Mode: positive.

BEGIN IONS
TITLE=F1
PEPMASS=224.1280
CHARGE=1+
51.015 1
58.066 9 C3H8N+
60.081 7 C3H10N+
73.029 1
79.055 14 C6H7+
91.055 3 C7H7+
92.023 2
93.070 32 C7H9+
94.073 2
98.985 5
99.087 1
112.113 1
119.049 2 C8H7O+
121.065 22 C8H9O+
149.023 2
165.055 42 C9H9O3+ (C3H9N lost)
224.128 100 C12H18NO3+ (precursor)
END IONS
Ion formula C12H18NO3+; adduct and structure open. Eluted at 8.2 min.
Ranked candidates for C12H18NO3 [M]+: tyrosine betaine, C[N+](C)(C)C(Cc1ccc(O)cc1)C(=O)O (10%) | C[N+](C)(C)CC(OC(=O)O)c1ccccc1 (in silico) (5%) | not listed (85%)

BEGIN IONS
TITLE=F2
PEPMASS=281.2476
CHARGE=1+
55.055 29 C4H7+
57.071 44 C4H9+
67.055 44 C5H7+
69.071 90 C5H9+
71.086 43 C5H11+
81.071 100 C6H9+
83.086 83 C6H11+
85.102 9 C6H13+
92.023 15
93.070 11 C7H9+
95.086 94 C7H11+
97.101 70 C7H13+
107.086 24 C8H11+
109.102 43 C8H13+
111.117 31 C8H15+
121.101 12 C9H13+
123.117 21 C9H15+
133.102 29 C10H13+
135.117 22 C10H15+
147.117 22 C11H15+
149.023 31
150.027 24
161.133 25
175.148 9
179.143 22 C12H19O+
245.226 32
263.237 30 C18H31O+ (H2O lost)
281.248 21 C18H33O2+ (precursor)
END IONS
Ion formula C18H33O2+; adduct and structure open. Eluted at 8.3 min.

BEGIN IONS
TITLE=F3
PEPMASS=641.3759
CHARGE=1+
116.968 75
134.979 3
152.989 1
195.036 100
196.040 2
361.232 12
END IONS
Unassigned. Eluted at 8.3 min.

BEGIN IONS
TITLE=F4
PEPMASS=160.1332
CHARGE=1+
58.066 5 C3H8N+
71.061 2
72.045 21 C3H6NO+ (C5H12O lost)
72.081 2
84.081 99 C5H10N+ (C3H8O2 lost)
85.084 2
92.019 3
92.025 2
98.985 7
99.081 2
100.112 1
114.055 2
114.067 1
114.103 1
117.963 2
117.971 2
119.085 2
142.098 2
142.123 100 C8H16NO+ (H2O lost)
143.081 2
143.126 4
160.132 2 C8H18NO2+ (precursor)
END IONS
Ion formula C8H18NO2+; adduct and structure open. Eluted at 8.3 min.

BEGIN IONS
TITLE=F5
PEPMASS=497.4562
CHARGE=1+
55.055 8 C4H7+
57.071 86 C4H9+
60.081 9
69.071 5 C5H9+
71.086 100 C5H11+
73.029 8 C3H5O2+
83.050 7 C5H7O+
85.102 60 C6H13+
89.060 7
92.019 12
97.102 4 C7H13+
101.060 47 C5H9O2+
104.107 17
111.044 39 C6H7O2+
113.132 5 C8H17+
129.055 50 C6H9O3+
139.991 4
147.065 26 C6H11O4+
184.073 23
230.124 4
238.099 5
297.242 10 C18H33O3+
311.257 19
373.272 5
455.312 18
END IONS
Ion formula C31H61O4+; adduct and structure open. Eluted at 8.3 min.

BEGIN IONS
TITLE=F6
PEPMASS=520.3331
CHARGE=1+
55.055 5 C4H7+
60.081 19
74.097 38
81.070 7 C6H9+
85.035 4
87.045 6 C4H7O2+
89.060 100 C4H9O2+
92.020 23
92.025 5
93.070 9 C7H9+
95.086 8 C7H11+
104.992 5
109.101 5 C8H13+
121.101 6 C9H13+
131.070 5 C6H11O3+
133.086 57 C6H13O3+
144.930 5
177.113 16 C8H17O4+
184.073 7
195.037 5
239.162 26
303.230 5
410.214 5
503.306 44 C22H47O12+ (NH3 lost)
503.411 6
520.334 25 C22H50NO12+ (precursor)
END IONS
Ion formula C22H50NO12+; adduct and structure open. Eluted at 8.4 min.

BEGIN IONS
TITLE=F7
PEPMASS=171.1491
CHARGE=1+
55.055 3 C4H7+
59.061 1
70.066 6 C4H8N+
72.045 54 C3H6NO+ (C6H13N lost)
83.086 15 C6H11+ (C3H8N2O lost)
84.081 1
89.071 73 C3H9N2O+ (C6H10 lost)
92.022 2
109.101 1
110.096 3 C7H12N+ (C2H7NO lost)
111.092 11 C6H11N2+ (C3H8O lost)
112.076 1
112.095 1
112.112 5 C7H14N+ (C2H5NO lost)
128.107 1
148.977 4
171.149 100 C9H19N2O+ (precursor)
END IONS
Ion C9H19N2O+, likely [M+H]+ of C9H18N2O; structure open. Eluted at 8.4 min.
Ranked candidates for C9H18N2O [M+H]+: 3-Cyclohexyl-1,1-dimethylurea, CN(C)C(=O)NC1CCCCC1 (28%) | not listed (72%)

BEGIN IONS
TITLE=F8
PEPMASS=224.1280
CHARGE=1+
58.066 12 C3H8N+
60.081 7 C3H10N+
67.055 1
77.039 2
79.055 13 C6H7+
81.071 2
91.054 8 C7H7+
92.023 3
93.070 50 C7H9+
98.985 7
119.049 2 C8H7O+
121.065 21 C8H9O+
134.888 2
149.022 2
165.055 37 C9H9O3+ (C3H9N lost)
224.128 100 C12H18NO3+ (precursor)
END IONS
Ion formula C12H18NO3+; adduct and structure open. Eluted at 8.4 min.
Ranked candidates for C12H18NO3 [M]+: tyrosine betaine, C[N+](C)(C)C(Cc1ccc(O)cc1)C(=O)O (10%) | C[N+](C)(C)CC(OC(=O)O)c1ccccc1 (in silico) (5%) | not listed (85%)

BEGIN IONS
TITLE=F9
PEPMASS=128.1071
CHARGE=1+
69.034 1
69.071 1
70.066 100 C4H8N+ (C3H6O lost)
71.069 1
72.045 1
82.066 3
83.086 4 C6H11+ (CH3NO lost)
84.081 6 C5H10N+ (C2H4O lost)
85.077 1
86.061 3
88.076 4
110.097 5 C7H12N+ (H2O lost)
111.092 1
128.107 65 C7H14NO+ (precursor)
END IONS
Ion formula C7H14NO+; adduct and structure open. Eluted at 8.4 min.

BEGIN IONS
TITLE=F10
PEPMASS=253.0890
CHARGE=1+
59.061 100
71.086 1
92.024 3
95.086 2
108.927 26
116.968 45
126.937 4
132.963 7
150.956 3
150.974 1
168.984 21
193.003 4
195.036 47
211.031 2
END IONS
Unknown. Eluted at 8.4 min.

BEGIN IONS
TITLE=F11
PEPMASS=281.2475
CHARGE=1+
55.055 32 C4H7+
57.071 34 C4H9+
67.055 36 C5H7+
69.071 77 C5H9+
71.086 41 C5H11+
81.071 100 C6H9+
83.086 80 C6H11+
85.102 20 C6H13+
93.070 30 C7H9+
95.086 92 C7H11+
97.102 76 C7H13+
105.070 16 C8H9+
107.086 29 C8H11+
109.101 47 C8H13+
111.117 37 C8H15+
119.086 11 C9H11+
121.101 21 C9H13+
123.117 27 C9H15+
133.101 24 C10H13+
137.133 10 C10H17+
147.117 25 C11H15+
149.023 36
150.027 33
151.111 20 C10H15O+
161.132 26
245.226 29 C18H29+ (2 H2O lost)
263.237 28 C18H31O+ (H2O lost)
281.247 20 C18H33O2+ (precursor)
END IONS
Ion formula C18H33O2+; adduct and structure open. Eluted at 8.4 min.

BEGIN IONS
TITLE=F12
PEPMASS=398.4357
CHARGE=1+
57.071 4 C4H9+
58.066 1 C3H8N+
60.082 2 C3H10N+
71.086 2 C5H11+
72.081 12 C4H10N+
74.890 2
81.070 1 C6H9+
85.101 1 C6H13+
86.097 12 C5H12N+
90.978 2
92.020 5
109.101 1 C8H13+
143.059 2
191.214 2
380.425 23 C26H54N+ (H2O lost)
398.435 100 C26H56NO+ (precursor)
END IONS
Ion C26H56NO+, likely [M+H]+ of C26H55NO; structure open. Eluted at 8.4 min.
Ranked candidates for C26H55NO [M+H]+: CCCCCCCCCCCCCCCCCCCCCCCNCC(C)O (in silico) (12%) | N,N-diethyldocosan-1-amine oxide, CCCCCCCCCCCCCCCCCCCCCC[N+]([O-])(CC)CC (3%) | not listed (85%)

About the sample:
Organism or sample type: Homo sapiens
Instrument: Q-Exactive MS
Study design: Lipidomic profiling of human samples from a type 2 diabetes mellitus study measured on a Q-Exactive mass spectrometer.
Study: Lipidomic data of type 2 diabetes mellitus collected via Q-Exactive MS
